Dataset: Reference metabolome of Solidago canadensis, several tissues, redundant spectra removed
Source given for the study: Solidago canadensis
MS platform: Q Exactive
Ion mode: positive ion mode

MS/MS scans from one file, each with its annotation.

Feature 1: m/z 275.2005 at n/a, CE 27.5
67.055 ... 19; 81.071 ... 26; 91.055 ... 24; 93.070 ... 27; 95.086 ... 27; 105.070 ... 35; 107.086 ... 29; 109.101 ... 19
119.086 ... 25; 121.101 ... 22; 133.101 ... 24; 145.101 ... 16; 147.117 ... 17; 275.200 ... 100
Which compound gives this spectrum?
The ion is C18H27O2+. Class: Fatty Acyls.
Annotated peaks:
67.055: C5H7+
81.071: C6H9+
91.055: C7H7+
93.070: C7H9+
95.086: C7H11+
105.070: C8H9+
107.086: C8H11+
109.101: C8H13+
119.086: C9H11+
121.101: C9H13+
133.101: C10H13+
145.101: C11H13+
147.117: C11H15+
275.200: C18H27O2+ (precursor)

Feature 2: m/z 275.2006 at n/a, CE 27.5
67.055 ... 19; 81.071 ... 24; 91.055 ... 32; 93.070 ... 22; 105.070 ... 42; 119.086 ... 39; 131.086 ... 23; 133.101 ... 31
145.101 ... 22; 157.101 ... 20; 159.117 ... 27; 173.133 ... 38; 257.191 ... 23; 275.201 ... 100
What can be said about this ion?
The ion is C18H27O2+.
Annotated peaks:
67.055: C5H7+
81.071: C6H9+
91.055: C7H7+
93.070: C7H9+
105.070: C8H9+
119.086: C9H11+
131.086: C10H11+
133.101: C10H13+
145.101: C11H13+
157.101: C12H13+
159.117: C12H15+
173.133: C13H17+
257.191: C18H25O+ loss of H2O
275.201: C18H27O2+ (precursor)

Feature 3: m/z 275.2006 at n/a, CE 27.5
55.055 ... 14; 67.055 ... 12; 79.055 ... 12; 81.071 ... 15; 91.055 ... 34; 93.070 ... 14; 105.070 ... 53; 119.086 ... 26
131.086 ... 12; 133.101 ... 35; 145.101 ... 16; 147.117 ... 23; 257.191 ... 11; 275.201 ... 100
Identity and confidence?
The ion is C18H27O2+.
Annotated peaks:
55.055: C4H7+
67.055: C5H7+
79.055: C6H7+
81.071: C6H9+
91.055: C7H7+
93.070: C7H9+
105.070: C8H9+
119.086: C9H11+
131.086: C10H11+
133.101: C10H13+
145.101: C11H13+
147.117: C11H15+
257.191: C18H25O+ loss of H2O
275.201: C18H27O2+ (precursor)

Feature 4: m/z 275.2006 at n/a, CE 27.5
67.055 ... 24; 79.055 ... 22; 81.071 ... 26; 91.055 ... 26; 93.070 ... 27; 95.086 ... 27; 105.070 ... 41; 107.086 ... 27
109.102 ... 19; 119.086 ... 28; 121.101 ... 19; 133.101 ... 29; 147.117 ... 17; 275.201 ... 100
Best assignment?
The ion is C18H27O2+. Class: Fatty Acyls.
Annotated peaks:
67.055: C5H7+
79.055: C6H7+
81.071: C6H9+
91.055: C7H7+
93.070: C7H9+
95.086: C7H11+
105.070: C8H9+
107.086: C8H11+
109.102: C8H13+
119.086: C9H11+
121.101: C9H13+
133.101: C10H13+
147.117: C11H15+
275.201: C18H27O2+ (precursor)

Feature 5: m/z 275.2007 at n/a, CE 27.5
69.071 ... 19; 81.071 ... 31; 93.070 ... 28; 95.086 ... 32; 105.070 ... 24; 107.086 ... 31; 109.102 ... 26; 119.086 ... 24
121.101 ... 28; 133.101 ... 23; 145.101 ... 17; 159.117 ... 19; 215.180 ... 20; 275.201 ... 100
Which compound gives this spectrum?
The ion is C18H27O2+.
Annotated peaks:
69.071: C5H9+
81.071: C6H9+
93.070: C7H9+
95.086: C7H11+
105.070: C8H9+
107.086: C8H11+
109.102: C8H13+
119.086: C9H11+
121.101: C9H13+
133.101: C10H13+
145.101: C11H13+
159.117: C12H15+
215.180: C16H23+ loss of C2H4O2
275.201: C18H27O2+ (precursor)

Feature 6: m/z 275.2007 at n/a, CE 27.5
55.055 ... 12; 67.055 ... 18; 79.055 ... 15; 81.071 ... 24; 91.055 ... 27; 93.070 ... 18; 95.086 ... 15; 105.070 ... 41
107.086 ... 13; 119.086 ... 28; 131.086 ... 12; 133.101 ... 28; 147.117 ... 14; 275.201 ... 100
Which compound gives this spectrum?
The ion is C18H27O2+.
Annotated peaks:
55.055: C4H7+
67.055: C5H7+
79.055: C6H7+
81.071: C6H9+
91.055: C7H7+
93.070: C7H9+
95.086: C7H11+
105.070: C8H9+
107.086: C8H11+
119.086: C9H11+
131.086: C10H11+
133.101: C10H13+
147.117: C11H15+
275.201: C18H27O2+ (precursor)

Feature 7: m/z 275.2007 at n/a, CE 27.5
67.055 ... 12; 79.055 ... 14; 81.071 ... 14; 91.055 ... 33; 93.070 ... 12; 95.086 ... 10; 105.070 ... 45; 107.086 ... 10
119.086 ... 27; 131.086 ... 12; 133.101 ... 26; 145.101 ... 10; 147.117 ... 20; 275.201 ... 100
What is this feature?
The ion is C18H27O2+.
Annotated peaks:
67.055: C5H7+
79.055: C6H7+
81.071: C6H9+
91.055: C7H7+
93.070: C7H9+
95.086: C7H11+
105.070: C8H9+
107.086: C8H11+
119.086: C9H11+
131.086: C10H11+
133.101: C10H13+
145.101: C11H13+
147.117: C11H15+
275.201: C18H27O2+ (precursor)

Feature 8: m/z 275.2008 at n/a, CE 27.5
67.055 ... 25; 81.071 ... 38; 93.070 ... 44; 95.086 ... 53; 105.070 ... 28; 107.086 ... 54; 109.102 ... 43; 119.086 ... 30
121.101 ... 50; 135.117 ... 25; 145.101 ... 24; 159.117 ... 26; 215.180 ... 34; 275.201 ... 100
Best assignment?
The ion is C18H27O2+.
Annotated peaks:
67.055: C5H7+
81.071: C6H9+
93.070: C7H9+
95.086: C7H11+
105.070: C8H9+
107.086: C8H11+
109.102: C8H13+
119.086: C9H11+
121.101: C9H13+
135.117: C10H15+
145.101: C11H13+
159.117: C12H15+
215.180: C16H23+ loss of C2H4O2
275.201: C18H27O2+ (precursor)

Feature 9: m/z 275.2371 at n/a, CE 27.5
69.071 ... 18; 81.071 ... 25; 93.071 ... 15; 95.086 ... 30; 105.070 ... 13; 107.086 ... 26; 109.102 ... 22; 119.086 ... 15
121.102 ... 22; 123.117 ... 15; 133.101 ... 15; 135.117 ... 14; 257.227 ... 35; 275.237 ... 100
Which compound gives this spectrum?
The ion is C19H31O+.
Annotated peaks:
69.071: C5H9+
81.071: C6H9+
93.071: C7H9+
95.086: C7H11+
105.070: C8H9+
107.086: C8H11+
109.102: C8H13+
119.086: C9H11+
121.102: C9H13+
123.117: C9H15+
133.101: C10H13+
135.117: C10H15+
257.227: C19H29+ loss of H2O
275.237: C19H31O+ (precursor)

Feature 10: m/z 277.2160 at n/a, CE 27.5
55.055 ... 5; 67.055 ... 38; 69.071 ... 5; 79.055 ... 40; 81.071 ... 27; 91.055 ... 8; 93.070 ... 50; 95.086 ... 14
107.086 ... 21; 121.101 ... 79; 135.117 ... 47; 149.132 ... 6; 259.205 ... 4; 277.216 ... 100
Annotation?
The ion is C18H29O2+. Class: Fatty Acyls.
Annotated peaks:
55.055: C4H7+
67.055: C5H7+
69.071: C5H9+
79.055: C6H7+
81.071: C6H9+
91.055: C7H7+
93.070: C7H9+
95.086: C7H11+
107.086: C8H11+
121.101: C9H13+
135.117: C10H15+
149.132: C11H17+
259.205: C18H27O+ loss of H2O
277.216: C18H29O2+ (precursor)

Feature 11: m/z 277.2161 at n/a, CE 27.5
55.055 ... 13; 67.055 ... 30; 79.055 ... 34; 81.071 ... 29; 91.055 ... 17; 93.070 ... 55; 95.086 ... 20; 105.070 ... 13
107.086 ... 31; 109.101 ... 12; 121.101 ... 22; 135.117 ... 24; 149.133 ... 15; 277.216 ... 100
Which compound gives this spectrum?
The ion is C18H29O2+.
Annotated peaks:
55.055: C4H7+
67.055: C5H7+
79.055: C6H7+
81.071: C6H9+
91.055: C7H7+
93.070: C7H9+
95.086: C7H11+
105.070: C8H9+
107.086: C8H11+
109.101: C8H13+
121.101: C9H13+
135.117: C10H15+
149.133: C11H17+
277.216: C18H29O2+ (precursor)

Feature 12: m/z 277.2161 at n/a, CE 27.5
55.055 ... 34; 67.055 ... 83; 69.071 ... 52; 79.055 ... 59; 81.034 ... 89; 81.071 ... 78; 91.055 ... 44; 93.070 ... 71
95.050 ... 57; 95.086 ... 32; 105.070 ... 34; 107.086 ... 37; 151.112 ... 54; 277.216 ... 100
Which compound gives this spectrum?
The ion is C18H29O2+.
Annotated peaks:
55.055: C4H7+
67.055: C5H7+
69.071: C5H9+
79.055: C6H7+
81.034: C5H5O+
81.071: C6H9+
91.055: C7H7+
93.070: C7H9+
95.050: C6H7O+
95.086: C7H11+
105.070: C8H9+
107.086: C8H11+
151.112: C10H15O+
277.216: C18H29O2+ (precursor)

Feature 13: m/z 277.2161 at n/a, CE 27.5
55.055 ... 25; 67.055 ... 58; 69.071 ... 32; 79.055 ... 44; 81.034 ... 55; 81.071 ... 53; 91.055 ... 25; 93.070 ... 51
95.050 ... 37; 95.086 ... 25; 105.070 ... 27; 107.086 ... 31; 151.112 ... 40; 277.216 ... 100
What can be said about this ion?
The ion is C18H29O2+.
Annotated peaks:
55.055: C4H7+
67.055: C5H7+
69.071: C5H9+
79.055: C6H7+
81.034: C5H5O+
81.071: C6H9+
91.055: C7H7+
93.070: C7H9+
95.050: C6H7O+
95.086: C7H11+
105.070: C8H9+
107.086: C8H11+
151.112: C10H15O+
277.216: C18H29O2+ (precursor)

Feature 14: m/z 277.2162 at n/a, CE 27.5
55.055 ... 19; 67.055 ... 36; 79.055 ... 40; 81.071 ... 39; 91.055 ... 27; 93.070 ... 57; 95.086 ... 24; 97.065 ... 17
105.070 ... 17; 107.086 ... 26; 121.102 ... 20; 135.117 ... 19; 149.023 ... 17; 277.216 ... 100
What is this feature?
The ion is C18H29O2+.
Annotated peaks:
55.055: C4H7+
67.055: C5H7+
79.055: C6H7+
81.071: C6H9+
91.055: C7H7+
93.070: C7H9+
95.086: C7H11+
97.065: C6H9O+
105.070: C8H9+
107.086: C8H11+
121.102: C9H13+
135.117: C10H15+
277.216: C18H29O2+ (precursor)

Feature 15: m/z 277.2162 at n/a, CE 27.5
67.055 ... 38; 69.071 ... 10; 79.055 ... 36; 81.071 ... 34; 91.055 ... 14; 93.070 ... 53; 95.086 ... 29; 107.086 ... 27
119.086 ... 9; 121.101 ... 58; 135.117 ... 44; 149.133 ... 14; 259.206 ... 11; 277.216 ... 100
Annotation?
The ion is C18H29O2+.
Annotated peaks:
67.055: C5H7+
69.071: C5H9+
79.055: C6H7+
81.071: C6H9+
91.055: C7H7+
93.070: C7H9+
95.086: C7H11+
107.086: C8H11+
119.086: C9H11+
121.101: C9H13+
135.117: C10H15+
149.133: C11H17+
259.206: C18H27O+ loss of H2O
277.216: C18H29O2+ (precursor)

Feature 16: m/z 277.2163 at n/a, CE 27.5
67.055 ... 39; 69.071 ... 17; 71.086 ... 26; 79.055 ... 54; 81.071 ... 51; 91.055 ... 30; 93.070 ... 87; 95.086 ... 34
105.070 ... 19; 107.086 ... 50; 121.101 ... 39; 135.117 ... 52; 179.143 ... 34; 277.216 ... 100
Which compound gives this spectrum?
The ion is C18H29O2+.
Annotated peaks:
67.055: C5H7+
69.071: C5H9+
71.086: C5H11+
79.055: C6H7+
81.071: C6H9+
91.055: C7H7+
93.070: C7H9+
95.086: C7H11+
105.070: C8H9+
107.086: C8H11+
121.101: C9H13+
135.117: C10H15+
179.143: C12H19O+ loss of C6H10O
277.216: C18H29O2+ (precursor)

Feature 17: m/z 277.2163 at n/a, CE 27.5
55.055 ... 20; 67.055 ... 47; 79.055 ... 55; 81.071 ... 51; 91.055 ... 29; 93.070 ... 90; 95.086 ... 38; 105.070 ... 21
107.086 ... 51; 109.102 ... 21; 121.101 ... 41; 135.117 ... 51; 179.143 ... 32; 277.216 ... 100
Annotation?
The ion is C18H29O2+.
Annotated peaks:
55.055: C4H7+
67.055: C5H7+
79.055: C6H7+
81.071: C6H9+
91.055: C7H7+
93.070: C7H9+
95.086: C7H11+
105.070: C8H9+
107.086: C8H11+
109.102: C8H13+
121.101: C9H13+
135.117: C10H15+
179.143: C12H19O+ loss of C6H10O
277.216: C18H29O2+ (precursor)

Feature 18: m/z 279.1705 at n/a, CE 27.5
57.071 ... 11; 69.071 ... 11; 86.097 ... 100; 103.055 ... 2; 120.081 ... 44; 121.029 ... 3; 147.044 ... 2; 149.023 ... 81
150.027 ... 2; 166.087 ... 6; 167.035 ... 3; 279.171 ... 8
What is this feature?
Likely formula C15H22N2O3 ([M+H]+, ion C15H23N2O3+).
Chance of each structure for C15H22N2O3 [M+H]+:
H-Ile-Phe, CCC(C)C(N)C(=O)NC(Cc1ccccc1)C(=O)O (17%)
H-Leu-Phe-OH, CC(C)CC(N)C(=O)NC(Cc1ccccc1)C(=O)O (6%)
not listed (77%)
Annotated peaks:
57.071: C4H9+
69.071: C5H9+
86.097: C5H12N+
120.081: C8H10N+
149.023: C8H5O3+
166.087: C9H12NO2+
279.171: C15H23N2O3+ (precursor)

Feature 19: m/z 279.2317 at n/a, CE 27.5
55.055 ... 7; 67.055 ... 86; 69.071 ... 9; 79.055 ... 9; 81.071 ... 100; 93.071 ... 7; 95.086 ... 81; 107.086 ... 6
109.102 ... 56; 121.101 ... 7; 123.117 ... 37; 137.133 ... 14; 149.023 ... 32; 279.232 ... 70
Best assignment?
The ion is C18H31O2+. Class: Fatty Acyls.
Annotated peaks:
55.055: C4H7+
67.055: C5H7+
69.071: C5H9+
79.055: C6H7+
81.071: C6H9+
93.071: C7H9+
95.086: C7H11+
107.086: C8H11+
109.102: C8H13+
121.101: C9H13+
123.117: C9H15+
137.133: C10H17+
279.232: C18H31O2+ (precursor)

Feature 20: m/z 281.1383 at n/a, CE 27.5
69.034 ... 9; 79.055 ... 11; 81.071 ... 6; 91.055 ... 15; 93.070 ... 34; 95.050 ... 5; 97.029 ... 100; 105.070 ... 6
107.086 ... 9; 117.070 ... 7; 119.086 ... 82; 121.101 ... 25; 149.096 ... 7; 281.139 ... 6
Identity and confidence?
The ion is C15H21O5+.
Annotated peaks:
69.034: C4H5O+
79.055: C6H7+
81.071: C6H9+
91.055: C7H7+
93.070: C7H9+
95.050: C6H7O+
97.029: C5H5O2+
105.070: C8H9+
107.086: C8H11+
117.070: C9H9+
119.086: C9H11+
121.101: C9H13+
149.096: C10H13O+
281.139: C15H21O5+ (precursor)

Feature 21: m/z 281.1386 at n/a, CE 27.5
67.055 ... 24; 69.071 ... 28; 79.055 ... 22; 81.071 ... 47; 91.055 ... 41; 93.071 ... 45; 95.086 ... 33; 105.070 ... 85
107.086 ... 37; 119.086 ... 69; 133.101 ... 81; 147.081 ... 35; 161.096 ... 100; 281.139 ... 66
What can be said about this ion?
The ion is C15H21O5+.
Annotated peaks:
67.055: C5H7+
69.071: C5H9+
79.055: C6H7+
81.071: C6H9+
91.055: C7H7+
93.071: C7H9+
95.086: C7H11+
105.070: C8H9+
107.086: C8H11+
119.086: C9H11+
133.101: C10H13+
147.081: C10H11O+
161.096: C11H13O+
281.139: C15H21O5+ (precursor)

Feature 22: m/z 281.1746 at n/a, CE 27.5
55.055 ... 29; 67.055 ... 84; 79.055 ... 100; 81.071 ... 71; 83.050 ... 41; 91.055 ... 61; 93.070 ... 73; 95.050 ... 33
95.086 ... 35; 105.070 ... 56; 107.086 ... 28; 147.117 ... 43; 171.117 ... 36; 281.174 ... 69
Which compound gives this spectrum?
The ion is C16H25O4+.
Annotated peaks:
55.055: C4H7+
67.055: C5H7+
79.055: C6H7+
81.071: C6H9+
83.050: C5H7O+
91.055: C7H7+
93.070: C7H9+
95.050: C6H7O+
95.086: C7H11+
105.070: C8H9+
107.086: C8H11+
147.117: C11H15+
171.117: C13H15+
281.174: C16H25O4+ (precursor)

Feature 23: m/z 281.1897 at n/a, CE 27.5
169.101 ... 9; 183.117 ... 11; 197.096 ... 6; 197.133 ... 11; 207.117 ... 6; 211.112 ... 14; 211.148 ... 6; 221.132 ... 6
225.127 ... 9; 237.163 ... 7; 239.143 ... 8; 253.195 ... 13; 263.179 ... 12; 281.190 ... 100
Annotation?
The ion is C20H25O+.
Annotated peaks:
169.101: C13H13+
183.117: C14H15+ loss of C6H10O
197.096: C14H13O+ loss of C6H12
197.133: C15H17+ loss of C5H8O
207.117: C16H15+ loss of C4H10O
211.112: C15H15O+ loss of C5H10
221.132: C17H17+ loss of C3H8O
225.127: C16H17O+ loss of C4H8
237.163: C18H21+ loss of C2H4O
239.143: C17H19O+ loss of C3H6
253.195: C19H25+ loss of CO
263.179: C20H23+ loss of H2O
281.190: C20H25O+ (precursor)

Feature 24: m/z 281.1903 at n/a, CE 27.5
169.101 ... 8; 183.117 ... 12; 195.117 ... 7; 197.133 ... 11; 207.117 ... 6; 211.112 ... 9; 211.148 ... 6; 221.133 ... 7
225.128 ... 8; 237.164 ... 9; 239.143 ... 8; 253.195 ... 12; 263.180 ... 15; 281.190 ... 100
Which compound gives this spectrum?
The ion is C20H25O+.
Annotated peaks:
169.101: C13H13+
183.117: C14H15+ loss of C6H10O
195.117: C15H15+ loss of C5H10O
197.133: C15H17+ loss of C5H8O
207.117: C16H15+ loss of C4H10O
211.112: C15H15O+ loss of C5H10
211.148: C16H19+ loss of C4H6O
221.133: C17H17+ loss of C3H8O
225.128: C16H17O+ loss of C4H8
237.164: C18H21+ loss of C2H4O
239.143: C17H19O+ loss of C3H6
253.195: C19H25+ loss of CO
263.180: C20H23+ loss of H2O
281.190: C20H25O+ (precursor)

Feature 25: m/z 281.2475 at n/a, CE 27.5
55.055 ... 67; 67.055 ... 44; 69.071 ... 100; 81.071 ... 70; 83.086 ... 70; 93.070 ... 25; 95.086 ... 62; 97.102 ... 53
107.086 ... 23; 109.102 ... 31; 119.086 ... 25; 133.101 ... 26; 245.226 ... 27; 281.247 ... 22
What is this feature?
The ion is C18H33O2+.
Annotated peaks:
55.055: C4H7+
67.055: C5H7+
69.071: C5H9+
81.071: C6H9+
83.086: C6H11+
93.070: C7H9+
95.086: C7H11+
97.102: C7H13+
107.086: C8H11+
109.102: C8H13+
119.086: C9H11+
133.101: C10H13+
245.226: C18H29+ loss of 2 H2O
281.247: C18H33O2+ (precursor)

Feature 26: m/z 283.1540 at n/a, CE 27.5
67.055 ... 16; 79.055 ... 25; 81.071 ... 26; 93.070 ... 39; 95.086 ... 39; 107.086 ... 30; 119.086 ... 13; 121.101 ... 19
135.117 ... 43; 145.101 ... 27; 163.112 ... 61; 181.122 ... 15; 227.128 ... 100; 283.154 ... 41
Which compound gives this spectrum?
Likely formula C15H22O5 ([M+H]+, ion C15H23O5+).
Annotated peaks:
67.055: C5H7+
79.055: C6H7+
81.071: C6H9+
93.070: C7H9+
95.086: C7H11+
107.086: C8H11+
119.086: C9H11+
121.101: C9H13+
135.117: C10H15+
145.101: C11H13+
163.112: C11H15O+
181.122: C11H17O2+
227.128: C12H19O4+ loss of C3H4O
283.154: C15H23O5+ (precursor)

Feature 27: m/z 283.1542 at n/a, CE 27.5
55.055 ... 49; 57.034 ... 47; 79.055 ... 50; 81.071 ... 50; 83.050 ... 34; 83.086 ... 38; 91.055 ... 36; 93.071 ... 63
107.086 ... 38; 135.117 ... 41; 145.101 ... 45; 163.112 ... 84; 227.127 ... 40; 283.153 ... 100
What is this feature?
Likely formula C15H22O5 ([M+H]+, ion C15H23O5+).
Annotated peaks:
55.055: C4H7+
57.034: C3H5O+
79.055: C6H7+
81.071: C6H9+
83.050: C5H7O+
83.086: C6H11+
91.055: C7H7+
93.071: C7H9+
107.086: C8H11+
135.117: C10H15+
145.101: C11H13+
163.112: C11H15O+
283.153: C15H23O5+ (precursor)

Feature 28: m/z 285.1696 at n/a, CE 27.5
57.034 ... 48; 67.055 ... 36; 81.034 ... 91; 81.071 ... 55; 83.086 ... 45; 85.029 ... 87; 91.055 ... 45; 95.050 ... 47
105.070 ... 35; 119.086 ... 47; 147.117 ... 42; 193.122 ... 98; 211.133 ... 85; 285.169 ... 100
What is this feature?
Likely formula C15H24O5 ([M+H]+, ion C15H25O5+).
Chance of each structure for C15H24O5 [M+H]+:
O=C(CCCCCCCc1ccco1)OCC(O)CO (in silico) (11%)
CCC=CCC1C(=O)CCC1CC(=O)OCC(O)CO (10%)
not listed (79%)
Annotated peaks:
57.034: C3H5O+
67.055: C5H7+
81.034: C5H5O+
81.071: C6H9+
83.086: C6H11+
85.029: C4H5O2+
91.055: C7H7+
95.050: C6H7O+
105.070: C8H9+
119.086: C9H11+
147.117: C11H15+
193.122: C12H17O2+ loss of C3H8O3
211.133: C12H19O3+ loss of C3H6O2
285.169: C15H25O5+ (precursor)

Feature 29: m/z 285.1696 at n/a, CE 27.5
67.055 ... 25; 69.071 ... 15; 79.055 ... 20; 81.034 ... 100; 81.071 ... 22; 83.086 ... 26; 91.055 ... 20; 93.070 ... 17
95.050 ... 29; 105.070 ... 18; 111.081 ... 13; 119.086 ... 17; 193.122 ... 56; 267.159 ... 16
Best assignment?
Likely formula C15H24O5 ([M+H]+, ion C15H25O5+).
Chance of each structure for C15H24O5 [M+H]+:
O=C(CCCCCCCc1ccco1)OCC(O)CO (in silico) (11%)
CCC=CCC1C(=O)CCC1CC(=O)OCC(O)CO (10%)
not listed (79%)
Annotated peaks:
67.055: C5H7+
69.071: C5H9+
79.055: C6H7+
81.034: C5H5O+
81.071: C6H9+
83.086: C6H11+
91.055: C7H7+
93.070: C7H9+
95.050: C6H7O+
105.070: C8H9+
111.081: C7H11O+
119.086: C9H11+
193.122: C12H17O2+ loss of C3H8O3
267.159: C15H23O4+ loss of H2O

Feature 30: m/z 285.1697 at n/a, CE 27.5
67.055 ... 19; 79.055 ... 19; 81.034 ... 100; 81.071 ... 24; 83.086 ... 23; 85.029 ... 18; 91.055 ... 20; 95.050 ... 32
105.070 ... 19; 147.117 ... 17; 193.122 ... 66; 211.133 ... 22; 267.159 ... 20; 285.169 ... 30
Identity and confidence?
Likely formula C15H24O5 ([M+H]+, ion C15H25O5+).
Chance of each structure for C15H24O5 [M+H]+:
O=C(CCCCCCCc1ccco1)OCC(O)CO (in silico) (11%)
CCC=CCC1C(=O)CCC1CC(=O)OCC(O)CO (10%)
not listed (79%)
Annotated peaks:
67.055: C5H7+
79.055: C6H7+
81.034: C5H5O+
81.071: C6H9+
83.086: C6H11+
85.029: C4H5O2+
91.055: C7H7+
95.050: C6H7O+
105.070: C8H9+
147.117: C11H15+
193.122: C12H17O2+ loss of C3H8O3
211.133: C12H19O3+ loss of C3H6O2
267.159: C15H23O4+ loss of H2O
285.169: C15H25O5+ (precursor)

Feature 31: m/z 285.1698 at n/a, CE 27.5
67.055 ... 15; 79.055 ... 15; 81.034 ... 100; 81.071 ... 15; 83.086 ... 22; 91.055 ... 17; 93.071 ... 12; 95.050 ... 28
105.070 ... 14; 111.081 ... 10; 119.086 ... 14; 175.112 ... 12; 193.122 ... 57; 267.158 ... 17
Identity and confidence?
Likely formula C15H24O5 ([M+H]+, ion C15H25O5+).
Chance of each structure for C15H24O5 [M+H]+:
O=C(CCCCCCCc1ccco1)OCC(O)CO (in silico) (11%)
CCC=CCC1C(=O)CCC1CC(=O)OCC(O)CO (10%)
not listed (79%)
Annotated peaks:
67.055: C5H7+
79.055: C6H7+
81.034: C5H5O+
81.071: C6H9+
83.086: C6H11+
91.055: C7H7+
93.071: C7H9+
95.050: C6H7O+
105.070: C8H9+
111.081: C7H11O+
119.086: C9H11+
175.112: C12H15O+
193.122: C12H17O2+ loss of C3H8O3

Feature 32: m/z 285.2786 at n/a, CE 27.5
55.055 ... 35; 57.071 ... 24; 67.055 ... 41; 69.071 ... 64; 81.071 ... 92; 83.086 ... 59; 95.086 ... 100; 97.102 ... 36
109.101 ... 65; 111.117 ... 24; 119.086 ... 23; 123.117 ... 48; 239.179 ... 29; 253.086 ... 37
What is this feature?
The ion is C18H37O2+.
Annotated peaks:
55.055: C4H7+
57.071: C4H9+
67.055: C5H7+
69.071: C5H9+
81.071: C6H9+
83.086: C6H11+
95.086: C7H11+
97.102: C7H13+
109.101: C8H13+
111.117: C8H15+
123.117: C9H15+

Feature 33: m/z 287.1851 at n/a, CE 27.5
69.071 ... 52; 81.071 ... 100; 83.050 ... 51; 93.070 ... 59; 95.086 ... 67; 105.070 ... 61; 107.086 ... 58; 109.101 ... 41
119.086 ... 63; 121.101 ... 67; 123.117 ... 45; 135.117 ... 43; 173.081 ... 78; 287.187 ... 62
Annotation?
The ion is C15H27O5+.
Annotated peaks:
69.071: C5H9+
81.071: C6H9+
83.050: C5H7O+
93.070: C7H9+
95.086: C7H11+
105.070: C8H9+
107.086: C8H11+
109.101: C8H13+
119.086: C9H11+
121.101: C9H13+
123.117: C9H15+
135.117: C10H15+
173.081: C8H13O4+
287.187: C15H27O5+ (precursor)
